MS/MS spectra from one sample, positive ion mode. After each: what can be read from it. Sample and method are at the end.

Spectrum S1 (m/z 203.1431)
81.0704, 273 <C6H9+>
105.0704, 503 <C8H9+ (C6H10O lost)>
119.0859, 271 <C9H11+ (C5H8O lost)>
131.0859, 243 <C10H11+ (C4H8O lost)>
143.0856, 1000 <C11H11+ (C3H8O lost)>
145.1012, 549 <C11H13+ (C3H6O lost)>
157.1013, 617 <C12H13+ (C2H6O lost)>
175.1479, 336 <C13H19+ (CO lost)>
185.1325, 769 <C14H17+ (H2O lost)>
203.1431, 911 <C14H19O+ (precursor)>
-> Ion formula C14H19O+; adduct and structure open. (p = 1.00).

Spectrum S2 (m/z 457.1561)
69.0345, 364 <C4H5O+>
73.0294, 634 <C3H5O2+>
85.0293, 1000 <C4H5O2+>
97.0293, 717 <C5H5O2+>
115.0397, 624 <C5H7O3+>
127.0396, 422 <C6H7O3+>
145.0501, 581 <C6H9O4+>
151.1123, 510 <C10H15O+>
191.1436, 762 <C13H19O+>
209.1544, 818 <C13H21O2+>
-> Ion formula C17H29O14+; adduct and structure open. (p = 0.92).

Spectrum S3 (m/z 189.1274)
72.0038, 99
119.0862, 148 <C9H11+ (C4H6O lost)>
133.1470, 82
145.1009, 419 <C11H13+ (C2H4O lost)>
147.1167, 333 <C11H15+ (C2H2O lost)>
156.0936, 282 <C12H12+•>
171.1166, 493 <C13H15+ (H2O lost)>
174.1051, 108 <C12H14O+•>
189.1273, 1000 <C13H17O+ (precursor)>
-> Ion formula C13H17O+; adduct and structure open. (p = 1.00).

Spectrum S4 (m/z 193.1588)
95.0862, 405 <C7H11+ (C6H10O lost)>
107.0859, 281 <C8H11+ (C5H10O lost)>
109.1015, 615 <C8H13+ (C5H8O lost)>
119.0863, 381 <C9H11+ (C4H10O lost)>
121.1013, 266 <C9H13+ (C4H8O lost)>
123.0805, 204 <C8H11O+ (C5H10 lost)>
133.1014, 373 <C10H13+ (C3H8O lost)>
135.1169, 1000 <C10H15+ (C3H6O lost)>
175.1482, 495 <C13H19+ (H2O lost)>
193.1588, 742 <C13H21O+ (precursor)>
-> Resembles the [M+H-2H2O]+ spectrum of 12-Hydroxy lauric acid (O=C(O)CCCCCCCCCCCO, m/z 181.1587); the precursor differs by +C. That gives C13H21O+. The scaffold is a hypothesis.

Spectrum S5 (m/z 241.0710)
69.0345, 915 <C4H5O+>
73.0293, 49 <C3H5O2+>
81.0343, 143 <C5H5O+>
85.0291, 114 <C4H5O2+>
97.0292, 1000 <C5H5O2+>
99.0447, 74 <C5H7O2+>
109.0290, 72 <C6H5O2+>
115.0396, 81 <C5H7O3+>
127.0393, 132 <C6H7O3+>
241.0714, 76 <C11H13O6+ (precursor)>
-> Ion formula C11H13O6+; adduct and structure open. Another ion of the same compound would help confirm this. (p = 0.92).

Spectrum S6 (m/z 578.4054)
70.0659, 63 <C4H8N+>
91.0397, 35 <C3H7O3+>
114.0919, 38 <C6H12NO+>
126.1279, 37 <C8H16N+>
147.1169, 64 <C11H15+>
159.1172, 33 <C12H15+>
161.1327, 128 <C12H17+>
255.2110, 141 <C19H27+>
560.3935, 59
578.4058, 1000 <C33H56NO7+ (precursor)>
-> Ion formula C33H56NO7+; adduct and structure open. Class: Steroids and steroid derivatives. (p = 1.00).

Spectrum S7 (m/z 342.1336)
117.0337, 79 <C8H5O+>
145.0285, 547 <C9H5O2+>
149.0594, 28
175.0756, 82 <C11H11O2+>
177.0547, 1000 <C10H9O3+>
218.0811, 69 <C12H12NO3+>
342.1329, 92 <C19H20NO5+ (precursor)>
-> Ion formula C19H20NO5+; adduct and structure open. (p = 1.00).

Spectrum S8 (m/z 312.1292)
57.0344, 272 <C3H5O+>
69.0345, 180 <C4H5O+>
73.0293, 992 <C3H5O2+>
85.0292, 521 <C4H5O2+>
97.0293, 652 <C5H5O2+>
115.0395, 1000 <C5H7O3+>
127.0394, 269 <C6H7O3+>
145.0499, 172 <C6H9O4+>
295.1038, 484 <C11H19O9+ (NH3 lost)>
312.1292, 269 <C11H22NO9+ (precursor)>
-> Likely formula C11H18O9 ([M+NH4]+, ion C11H22NO9+). (p = 0.94).

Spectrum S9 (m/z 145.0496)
69.0345, 321 <C4H5O+ (C2H4O3 lost)>
85.0294, 1000 <C4H5O2+ (C2H4O2 lost)>
97.0292, 395 <C5H5O2+ (CH4O2 lost)>
98.8636, 137
124.0114, 145
-> Ion formula C6H9O4+; adduct and structure open. Possibly formed in the source. (p = 0.99).

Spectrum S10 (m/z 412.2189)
69.0344, 275 <C4H5O+>
73.0292, 748 <C3H5O2+>
85.0290, 1000 <C4H5O2+>
97.0287, 588 <C5H5O2+>
115.0396, 375 <C5H7O3+>
127.0392, 424 <C6H7O3+>
133.0495, 302 <C5H9O4+>
145.0494, 527 <C6H9O4+>
259.0813, 253
295.1023, 252 <C11H19O9+>
-> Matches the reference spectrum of 3-Hexenylvicianoside. Formula C17H30O10, ion [M+NH4]+, structure CCC=CCCOC1OC(COC2OCC(O)C(O)C2O)C(O)C(O)C1O. A positional isomer or stereoisomer could give the same spectrum. Compound class: Lipids and lipid-like molecules > Fatty Acyls.

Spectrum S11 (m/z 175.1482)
50.9088, 58
65.9348, 63
81.0706, 77 <C6H9+ (C7H10 lost)>
95.0859, 74 <C7H11+ (C6H8 lost)>
105.0702, 102 <C8H9+ (C5H10 lost)>
119.0856, 560 <C9H11+ (C4H8 lost)>
133.1016, 632 <C10H13+ (C3H6 lost)>
168.1047, 77
175.1480, 1000 <C13H19+ (precursor)>
-> Ion formula C13H19+; adduct and structure open. Possibly formed in the source. (p = 1.00).

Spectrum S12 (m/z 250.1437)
69.0706, 51 <C5H9+>
79.0550, 53 <C6H7+>
97.0653, 892 <C6H9O+>
137.0598, 713 <C8H9O2+>
189.0913, 90 <C12H13O2+ (C2H7NO lost)>
233.1173, 1000 <C14H17O3+ (NH3 lost)>
250.1438, 140 <C14H20NO3+ (precursor)>
-> Ion formula C14H20NO3+; adduct and structure open. (p = 0.99).

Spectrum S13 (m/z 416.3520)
70.0659, 25 <C4H8N+>
72.9846, 15
114.0919, 16 <C6H12NO+>
147.1169, 22 <C11H15+>
159.1166, 18 <C12H15+>
161.1327, 90 <C12H17+>
255.2108, 72 <C19H27+>
273.2220, 44 <C19H29O+>
398.3413, 80
416.3526, 1000 <C27H46NO2+ (precursor)>
-> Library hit: Tomatidine; C27H45NO2; [M+H]+; CC1CCC2(NC1)OC1CC3C4CCC5CC(O)CCC5(C)C4CCC3(C)C1C2C. Compound class: Steroids and steroid derivatives.

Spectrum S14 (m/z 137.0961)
67.0550, 461 <C5H7+ (C4H6O lost)>
77.0047, 286
95.9856, 295
96.0987, 287
109.1020, 499 <C8H13+ (CO lost)>
122.0731, 623 <C8H10O+•>
137.0960, 1000 <C9H13O+ (precursor)>
-> Ion formula C9H13O+; adduct and structure open. (p = 0.95).
Candidates for C9H12O [M+H]+, with the chance of each: 3-ethyl-2-methyl-4-methylidenecyclopent-2-en-1-one, C=C1CC(=O)C(C)=C1CC 0.06; 3-ethenyl-2-methylcyclohex-2-en-1-one, C=CC1=C(C)C(=O)CCC1 0.06; 6-methylocta-1,3,5,7-tetraen-4-ol, C=CC=C(O)C=C(C)C=C 0.06; something else 0.82

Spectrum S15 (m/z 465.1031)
85.0291, 71 <C4H5O2+>
97.0290, 26
303.0500, 1000 <C15H11O7+>
-> Ion formula C21H21O12+; adduct and structure open. Class: Flavonoids. (p = 1.00).

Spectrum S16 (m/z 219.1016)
129.0698, 136 <C10H9+ (C3H6O3 lost)>
131.0858, 191 <C10H11+ (C3H4O3 lost)>
141.0698, 160 <C11H9+ (C2H6O3 lost)>
157.0646, 130 <C11H9O+ (C2H6O2 lost)>
159.0803, 207 <C11H11O+ (C2H4O2 lost)>
169.0648, 120 <C12H9O+ (CH6O2 lost)>
174.0674, 396 <C11H10O2+•>
189.0909, 881 <C12H13O2+ (CH2O lost)>
201.0909, 379 <C13H13O2+ (H2O lost)>
219.1015, 1000 <C13H15O3+ (precursor)>
-> Ion formula C13H15O3+; adduct and structure open. (p = 1.00).
Candidates for C13H16O4 [M+H-H2O]+, with the chance of each: COc1cc(C2OCC3COCC32)ccc1O 0.07; COc1cc(C23COCC2COC3)ccc1O 0.03; something else 0.90

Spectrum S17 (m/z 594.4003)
61.0292, 146 <C2H5O2+>
84.0815, 266 <C5H10N+>
85.0291, 114 <C4H5O2+>
147.1169, 195 <C11H15+>
159.1171, 141 <C12H15+>
161.1325, 446 <C12H17+>
255.2106, 611 <C19H27+>
435.2742, 199 <C25H39O6+>
576.3896, 1000 <C33H54NO7+ (H2O lost)>
594.3998, 956 <C33H56NO8+ (precursor)>
-> Likely formula C33H55NO8 ([M+H]+, ion C33H56NO8+). Class: Steroids and steroid derivatives. (p = 0.96).
Candidates for C33H55NO8 [M+H]+, with the chance of each: CC1CNC2(OC3CC4C5CCC6CC(OC7OC(CO)C(O)C(O)C7O)CCC6(C)C5CCC4(C)C3C2C)C(O)C1 (in silico) 0.12; something else 0.88

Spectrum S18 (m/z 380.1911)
73.0389, 218
109.1015, 185 <C8H13+>
136.1270, 95
137.0962, 455 <C9H13O+>
155.1067, 429 <C9H15O2+>
165.0907, 354 <C10H13O2+>
183.1016, 646 <C10H15O3+>
184.9599, 97
201.1123, 1000 <C10H17O4+>
-> Likely formula C16H26O9 ([M+NH4]+, ion C16H30NO9+). (p = 0.97).

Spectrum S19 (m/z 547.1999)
185.0428, 31
223.0940, 1000 <C10H16NaO4+>
385.1471, 437 <C16H26NaO9+>
547.2001, 457 <C22H36NaO14+ (precursor)>
-> Likely formula C22H36O14 ([M+Na]+, ion C22H36NaO14+). (p = 0.97).

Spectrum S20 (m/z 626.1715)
71.0499, 90 <C4H7O+>
85.0291, 122 <C4H5O2+>
129.0550, 54 <C6H9O3+>
217.0501, 22
245.0452, 67 <C13H9O5+>
273.0120, 23
273.0397, 261 <C14H9O6+>
301.0346, 1000 <C15H9O7+>
-> Ion formula C27H32NO16+; adduct and structure open. (p = 0.98).

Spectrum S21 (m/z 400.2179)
73.0291, 489 <C3H5O2+>
85.0290, 1000 <C4H5O2+>
97.0289, 548 <C5H5O2+>
115.0393, 317 <C5H7O3+>
127.0391, 482 <C6H7O3+>
133.0495, 253 <C5H9O4+>
145.0495, 690 <C6H9O4+>
163.0601, 293 <C6H11O5+>
241.0710, 172
259.0822, 226
-> Likely formula C16H30O10 ([M+NH4]+, ion C16H34NO10+). Class: Fatty Acyls. (p = 0.99).
Candidates for C16H30O10 [M+NH4]+, with the chance of each: CC(C)CCOC1OC(COC2OCC(O)C(O)C2O)C(O)C(O)C1O 0.10; CCCCCOC1OC(COC2OCC(O)C(O)C2O)C(O)C(O)C1O (in silico) 0.08; something else 0.82

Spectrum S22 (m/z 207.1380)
85.0292, 592 <C4H5O2+>
105.0702, 358 <C8H9+>
119.0855, 362 <C9H11+ (C4H8O2 lost)>
121.1015, 280 <C9H13+ (C4H6O2 lost)>
123.1172, 388 <C9H15+ (C4H4O2 lost)>
133.1013, 318 <C10H13+ (C3H6O2 lost)>
147.1169, 567 <C11H15+ (C2H4O2 lost)>
149.0963, 265 <C10H13O+ (C3H6O lost)>
189.1278, 438 <C13H17O+ (H2O lost)>
207.1381, 1000 <C13H19O2+ (precursor)>
-> Ion formula C13H19O2+; adduct and structure open. (p = 1.00).

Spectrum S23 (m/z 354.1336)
72.0813, 40 <C4H10N+>
85.0290, 87 <C4H5O2+>
87.0081, 38 <C3H3O3+>
105.0186, 76 <C3H5O4+>
127.0390, 87 <C6H7O3+>
149.0599, 64 <C9H9O2+>
188.0706, 137 <C11H10NO2+>
189.0788, 146 <C11H11NO2+•>
266.2109, 96
354.1335, 1000 <C20H20NO5+ (precursor)>
-> Ion formula C20H20NO5+; adduct and structure open. (p = 0.99).

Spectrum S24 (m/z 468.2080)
81.0704, 110 <C6H9+>
109.1016, 299 <C8H13+>
137.0961, 622 <C9H13O+>
155.1065, 121 <C9H15O2+>
165.0910, 440 <C10H13O2+>
183.1016, 118 <C10H15O3+>
201.1126, 98 <C10H17O4+>
239.1276, 382 <C13H19O4+>
257.1383, 1000 <C13H21O5+>
433.1702, 405
-> Likely formula C19H30O12 ([M+NH4]+, ion C19H34NO12+). Class: Fatty Acyls. (p = 0.98).

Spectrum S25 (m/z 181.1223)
57.0708, 255 <C4H9+>
83.0498, 384 <C5H7O+ (C6H10O lost)>
95.0497, 96 <C6H7O+ (C5H10O lost)>
97.0654, 179 <C6H9O+ (C5H8O lost)>
107.0859, 51 <C8H11+ (C3H6O2 lost)>
121.1016, 81 <C9H13+ (C2H4O2 lost)>
125.0600, 866 <C7H9O2+ (C4H8 lost)>
145.1012, 88 <C11H13+ (2 H2O lost)>
163.1118, 1000 <C11H15O+ (H2O lost)>
181.1223, 389 <C11H17O2+ (precursor)>
-> Likely formula C11H16O2 ([M+H]+, ion C11H17O2+). (p = 0.95).
Candidates for C11H16O2 [M+H]+, with the chance of each: 3-methyl-1-(7-oxabicyclo[2.2.1]heptan-2-yl)but-2-en-1-one, CC(C)=CC(=O)C1CC2CCC1O2 0.10; 2,2-dimethyl-5,6,7,8-tetrahydro-3H-chromen-4-one, CC1(C)CC(=O)C2=C(CCCC2)O1 0.06; CC(C)=CC(=O)CC1CCCC1=O (in silico) 0.03; something else 0.81

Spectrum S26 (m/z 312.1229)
145.0284, 357 <C9H5O2+>
145.0651, 29
147.0441, 125 <C9H7O2+>
177.0546, 1000 <C10H9O3+>
312.1225, 140 <C18H18NO4+ (precursor)>
-> Ion formula C18H18NO4+; adduct and structure open. (p = 1.00).

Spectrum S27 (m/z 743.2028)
69.0342, 35
71.0500, 39
85.0290, 104 <C4H5O2+>
97.0290, 51 <C5H5O2+>
115.0394, 38
129.0548, 24
303.0500, 1000 <C15H11O7+>
465.1037, 24
-> Ion formula C32H39O20+; adduct and structure open. Class: Flavonoids. (p = 1.00).

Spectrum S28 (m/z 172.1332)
67.0550, 690 <C5H7+>
83.0863, 55 <C6H11+ (C3H7NO2 lost)>
89.9404, 55
95.0861, 70 <C7H11+ (C2H7NO2 lost)>
109.1016, 1000 <C8H13+ (CH5NO2 lost)>
111.0808, 86 <C7H11O+ (C2H7NO lost)>
119.0857, 89 <C9H11+ (2 H2O + NH3 lost)>
130.9665, 166
148.9770, 98
155.1068, 264 <C9H15O2+ (NH3 lost)>
-> Likely formula C9H14O2 ([M+NH4]+, ion C9H18NO2+). (p = 0.93).

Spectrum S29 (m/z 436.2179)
85.0291, 580 <C4H5O2+>
87.0083, 190 <C3H3O3+>
93.0704, 818 <C7H9+>
97.0289, 251 <C5H5O2+>
105.0186, 630 <C3H5O4+>
107.0859, 946 <C8H11+>
127.0392, 619 <C6H7O3+>
135.1169, 1000 <C10H15+>
145.0495, 260 <C6H9O4+>
231.0499, 292 <C9H11O7+>
-> Likely formula C19H30O10 ([M+NH4]+, ion C19H34NO10+). (p = 0.98).
Candidates for C19H30O10 [M+NH4]+, with the chance of each: CC(C)C1=CC(OC2OC(COC(=O)CC(=O)O)C(O)C(O)C2O)C(C)(O)CC1 0.11; CC(C)C1=C(OC2OC(COC(=O)CC(=O)O)C(O)C(O)C2O)CC(C)(O)CC1 0.04; something else 0.85

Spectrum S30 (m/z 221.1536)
105.0701, 507 <C8H9+>
119.0860, 410 <C9H11+>
143.0857, 449 <C11H11+ (C3H10O2 lost)>
145.1016, 289 <C11H13+ (C3H8O2 lost)>
147.0802, 296 <C10H11O+ (C4H10O lost)>
161.1331, 272 <C12H17+ (C2H4O2 lost)>
175.1488, 293 <C13H19+ (CH2O2 lost)>
185.1337, 408 <C14H17+ (2 H2O lost)>
203.1438, 919 <C14H19O+ (H2O lost)>
221.1529, 1000 <C14H21O2+ (precursor)>
-> Ion formula C14H21O2+; adduct and structure open. (p = 1.00).

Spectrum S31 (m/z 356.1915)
85.0291, 53 <C4H5O2+>
85.1019, 36
95.0861, 305 <C7H11+>
113.0964, 571 <C7H13O+>
123.0808, 42 <C8H11O+>
131.1068, 1000 <C7H15O2+>
141.0911, 38
145.0495, 21
177.1122, 357 <C8H17O4+>
-> Likely formula C14H26O9 ([M+NH4]+, ion C14H30NO9+). (p = 0.99).

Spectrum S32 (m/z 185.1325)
105.0703, 95 <C8H9+ (C6H8 lost)>
114.9566, 79
115.9642, 49
116.9722, 68
128.0619, 91
129.0699, 172 <C10H9+ (C4H8 lost)>
142.0775, 84
143.0856, 1000 <C11H11+ (C3H6 lost)>
157.1012, 445 <C12H13+ (C2H4 lost)>
185.1326, 379 <C14H17+ (precursor)>
-> Ion formula C14H17+; adduct and structure open. (p = 1.00) May be an in-source fragment of S30.

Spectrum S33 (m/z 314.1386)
93.0702, 31 <C7H9+>
117.0337, 45 <C8H5O+>
121.0651, 353 <C8H9O+ from *CCc1ccc(O)cc1>
145.0284, 414 <C9H5O2+>
147.0441, 307 <C9H7O2+ coumaroyl acylium>
177.0547, 1000 <C10H9O3+ feruloyl acylium>
314.1388, 508 <C18H20NO4+ (precursor)>
-> Putatively feruloyltyramine (C18H19NO4, [M+H]+): COc1cc(C=CC(=O)NCCc2ccc(O)cc2)ccc1O Regioisomers cannot be ruled out by MS2. Belongs to Benzenoids > Phenols.

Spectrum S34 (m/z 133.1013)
79.0550, 77 <C6H7+ (C4H6 lost)>
91.0547, 206 <C7H7+ (C3H6 lost)>
91.9420, 50
105.0703, 514 <C8H9+ (C2H4 lost)>
117.0700, 65 <C9H9+ (CH4 lost)>
118.0775, 65 <C9H10+•>
131.0853, 54
133.1013, 1000 <C10H13+ (precursor)>
-> Ion formula C10H13+; adduct and structure open. Class: Benzene and substituted derivatives. (p = 1.00).

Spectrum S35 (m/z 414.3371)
70.0659, 24 <C4H8N+>
121.1016, 24 <C9H13+>
126.1281, 34 <C8H16N+>
147.1171, 25 <C11H15+>
157.1014, 44 <C12H13+>
159.1170, 25 <C12H15+>
253.1952, 66 <C19H25+>
271.2060, 25 <C19H27O+>
396.3262, 91 <C27H42NO+ (H2O lost)>
414.3369, 1000 <C27H44NO2+ (precursor)>
-> Level 2: Solasodine | C27H43NO2 | [M+H]+ | C12(C)CCC3C(CC=C4CC(O)CCC43C)C1CC1OC3(CCC(C)CN3)C(C)C12. (Lipids and lipid-like molecules > Steroids and steroid derivatives).

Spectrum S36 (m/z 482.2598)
81.0343, 198 <C5H5O+>
83.0863, 94 <C6H11+>
85.0292, 50 <C4H5O2+>
95.0498, 50 <C6H7O+>
147.1167, 60 <C11H15+>
175.1116, 83 <C12H15O+>
193.1225, 359 <C12H17O2+>
211.1328, 322 <C12H19O3+>
267.1586, 185
285.1695, 1000 <C15H25O5+>
-> Likely formula C21H36O11 ([M+NH4]+, ion C21H40NO11+). (p = 0.98).

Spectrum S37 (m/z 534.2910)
85.0290, 1000 <C4H5O2+>
97.0289, 838 <C5H5O2+>
115.0393, 580 <C5H7O3+>
127.0391, 433 <C6H7O3+>
145.0496, 621 <C6H9O4+>
163.0600, 339 <C6H11O5+>
255.2100, 312
295.1016, 431
414.3368, 498
432.3470, 854
-> Likely formula C25H40O11 ([M+NH4]+, ion C25H44NO11+). (p = 0.93).

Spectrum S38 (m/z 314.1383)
93.0704, 38 <C7H9+>
117.0335, 44 <C8H5O+>
121.0649, 343 <C8H9O+ from *CCc1ccc(O)cc1>
145.0283, 398 <C9H5O2+>
147.0439, 40 <C9H7O2+ coumaroyl acylium>
177.0544, 1000 <C10H9O3+ feruloyl acylium>
314.1382, 426 <C18H20NO4+ (precursor)>
-> [M+H]+ of feruloyltyramine (C18H19NO4); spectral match. COc1cc(C=CC(=O)NCCc2ccc(O)cc2)ccc1O. Compound class: Benzenoids > Phenols.
